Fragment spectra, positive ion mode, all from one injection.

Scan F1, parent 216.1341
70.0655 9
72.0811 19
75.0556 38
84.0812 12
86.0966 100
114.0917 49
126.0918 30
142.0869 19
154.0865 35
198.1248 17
Likely formula C9H17N3O3 ([M+H]+, ion C9H18N3O3+). Likely class: Carboxylic acids and derivatives. Estimated probability 0.74. Eluted at 56 s.
Chance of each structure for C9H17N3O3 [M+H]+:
  N-(2-amino-2-oxoethyl)-2-formamido-4-methylpentanamide, CC(C)CC(NC=O)C(=O)NCC(N)=O (0.07)
  CCC(C)C(NC=O)C(=O)NCC(N)=O (in silico) (0.06)
  other (0.87)

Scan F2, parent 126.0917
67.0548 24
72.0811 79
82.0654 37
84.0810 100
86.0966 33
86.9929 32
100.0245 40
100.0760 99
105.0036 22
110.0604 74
The ion is C7H12NO+. Estimated probability 0.99. Eluted at 59 s.

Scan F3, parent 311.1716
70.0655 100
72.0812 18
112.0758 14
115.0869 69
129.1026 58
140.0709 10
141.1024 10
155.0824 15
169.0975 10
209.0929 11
Likely formula C14H22N4O4 ([M+H]+, ion C14H23N4O4+). Estimated probability 0.98. Eluted at 59 s.

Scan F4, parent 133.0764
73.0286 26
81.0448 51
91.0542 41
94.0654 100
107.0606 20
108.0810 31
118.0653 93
Tentative composition C8H9N2+. Estimated probability 0.78. Eluted at 62 s.

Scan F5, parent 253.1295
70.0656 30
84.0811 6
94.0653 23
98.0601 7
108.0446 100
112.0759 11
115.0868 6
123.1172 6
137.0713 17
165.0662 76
Likely formula C11H16N4O3 ([M+H]+, ion C11H17N4O3+). Estimated probability 0.92. Eluted at 79 s.

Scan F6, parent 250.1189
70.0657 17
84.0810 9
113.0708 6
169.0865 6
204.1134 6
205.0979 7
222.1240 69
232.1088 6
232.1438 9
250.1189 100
The ion is C12H16N3O3+. Estimated probability 0.99. Eluted at 81 s.

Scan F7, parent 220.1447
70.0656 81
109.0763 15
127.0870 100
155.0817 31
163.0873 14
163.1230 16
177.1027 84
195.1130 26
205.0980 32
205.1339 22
The ion is C12H18N3O+. Estimated probability 0.96. Eluted at 86 s.

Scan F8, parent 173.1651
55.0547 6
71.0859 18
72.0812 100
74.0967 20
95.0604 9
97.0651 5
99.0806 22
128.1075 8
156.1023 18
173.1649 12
Likely formula C9H20N2O ([M+H]+, ion C9H21N2O+). Estimated probability 0.93. Eluted at 111 s.

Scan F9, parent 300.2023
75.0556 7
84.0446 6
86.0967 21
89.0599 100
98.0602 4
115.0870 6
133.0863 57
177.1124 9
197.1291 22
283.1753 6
The ion is C12H30NO7+. Estimated probability 1.00. Eluted at 113 s.

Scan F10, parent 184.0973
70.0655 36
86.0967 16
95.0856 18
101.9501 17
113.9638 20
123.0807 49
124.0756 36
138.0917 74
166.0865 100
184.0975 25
Likely formula C9H13NO3 ([M+H]+, ion C9H14NO3+). Estimated probability 0.78. Eluted at 126 s.

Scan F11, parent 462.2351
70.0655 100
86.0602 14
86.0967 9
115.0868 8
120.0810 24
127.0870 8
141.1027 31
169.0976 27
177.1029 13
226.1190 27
Likely formula C22H31N5O6 ([M+H]+, ion C22H32N5O6+). Estimated probability 0.98. Eluted at 127 s.
Chance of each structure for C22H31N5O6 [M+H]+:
  CC(NC(=O)C(Cc1ccccc1)NC(=O)CNC(=O)C(C)NC(=O)C1CCCN1)C(=O)O (in silico) (0.21)
  other (0.79)

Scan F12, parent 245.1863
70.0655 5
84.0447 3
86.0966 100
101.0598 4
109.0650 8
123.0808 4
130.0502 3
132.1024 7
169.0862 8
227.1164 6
Formula C12H24N2O3, ion [M+H]+. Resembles Leucylleucine (CC(C)CC(N)C(=O)NC(CC(C)C)C(=O)O) but not peak for peak; possibly an isomer. Ambiguous: H-Leu-Ile-OH (CCC(C)C(NC(=O)C(N)CC(C)C)C(=O)O) fits too. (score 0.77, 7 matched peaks). Eluted at 135 s.

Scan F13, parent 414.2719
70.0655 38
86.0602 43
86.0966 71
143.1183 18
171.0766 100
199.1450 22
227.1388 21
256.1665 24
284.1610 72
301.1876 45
Likely formula C19H35N5O5 ([M+H]+, ion C19H36N5O5+). Estimated probability 0.98. Eluted at 139 s.

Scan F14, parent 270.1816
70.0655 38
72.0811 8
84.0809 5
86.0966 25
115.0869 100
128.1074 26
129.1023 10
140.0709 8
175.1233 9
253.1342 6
Tentative composition C13H24N3O3+. Likely class: Carboxylic acids and derivatives. Estimated probability 0.76. Eluted at 147 s.

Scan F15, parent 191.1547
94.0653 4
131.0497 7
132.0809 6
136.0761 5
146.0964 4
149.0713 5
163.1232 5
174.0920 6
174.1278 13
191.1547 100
The ion is C12H19N2+. Estimated probability 0.97. Eluted at 168 s.

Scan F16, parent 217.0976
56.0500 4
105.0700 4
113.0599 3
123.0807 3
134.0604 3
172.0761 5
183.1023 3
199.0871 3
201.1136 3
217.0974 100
Likely formula C12H12N2O2 ([M+H]+, ion C12H13N2O2+). Estimated probability 0.88. Eluted at 169 s.

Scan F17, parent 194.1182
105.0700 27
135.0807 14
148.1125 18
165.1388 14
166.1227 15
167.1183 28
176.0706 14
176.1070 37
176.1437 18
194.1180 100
The ion is C11H16NO2+. Estimated probability 0.95. Eluted at 174 s.

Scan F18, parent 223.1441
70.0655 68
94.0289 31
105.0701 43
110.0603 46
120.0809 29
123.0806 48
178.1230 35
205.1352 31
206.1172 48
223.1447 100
The ion is C12H19N2O2+. Estimated probability 0.95. Eluted at 176 s.

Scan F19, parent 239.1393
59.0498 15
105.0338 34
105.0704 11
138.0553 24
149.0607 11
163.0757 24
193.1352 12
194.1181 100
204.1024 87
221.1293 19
The ion is C12H19N2O3+. Estimated probability 0.99. Eluted at 182 s.

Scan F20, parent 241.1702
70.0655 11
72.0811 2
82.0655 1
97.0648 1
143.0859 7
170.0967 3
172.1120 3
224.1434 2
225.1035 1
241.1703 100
Likely formula C16H20N2 ([M+H]+, ion C16H21N2+). Estimated probability 0.84. Eluted at 187 s.

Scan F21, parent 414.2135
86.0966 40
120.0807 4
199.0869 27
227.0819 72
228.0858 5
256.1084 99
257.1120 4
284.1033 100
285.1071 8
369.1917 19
The ion is C21H28N5O4+. Likely class: Carboxylic acids and derivatives. Estimated probability 0.99. Eluted at 220 s.

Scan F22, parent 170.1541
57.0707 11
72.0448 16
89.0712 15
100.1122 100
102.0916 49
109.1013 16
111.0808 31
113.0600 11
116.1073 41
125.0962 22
The ion is C10H20NO+. Estimated probability 0.98. Eluted at 242 s.

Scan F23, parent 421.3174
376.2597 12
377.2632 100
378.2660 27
Unknown. Eluted at 294 s.

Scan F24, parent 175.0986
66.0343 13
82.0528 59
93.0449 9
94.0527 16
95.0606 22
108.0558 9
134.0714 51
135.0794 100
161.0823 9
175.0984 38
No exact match. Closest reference: a known compound, CCc1noc(C2CN=CNC2)n1 ([M+H-H2O]+ 163.0978), shifted by +12.0000 (+C). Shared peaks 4, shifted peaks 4. That gives C9H11N4+. The scaffold is a hypothesis. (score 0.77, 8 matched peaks). Eluted at 599 s.

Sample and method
Source: Homo sapiens
MS platform: Q Exactive
Study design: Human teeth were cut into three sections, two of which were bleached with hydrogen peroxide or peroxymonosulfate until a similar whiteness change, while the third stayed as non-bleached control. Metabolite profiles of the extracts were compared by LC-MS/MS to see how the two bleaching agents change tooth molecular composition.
Treatment: hydrogen peroxide bleaching
Method: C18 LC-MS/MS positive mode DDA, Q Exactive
Material: tooth crown (enamel and dentin)
Data set: phase 3 300 human teeth samples
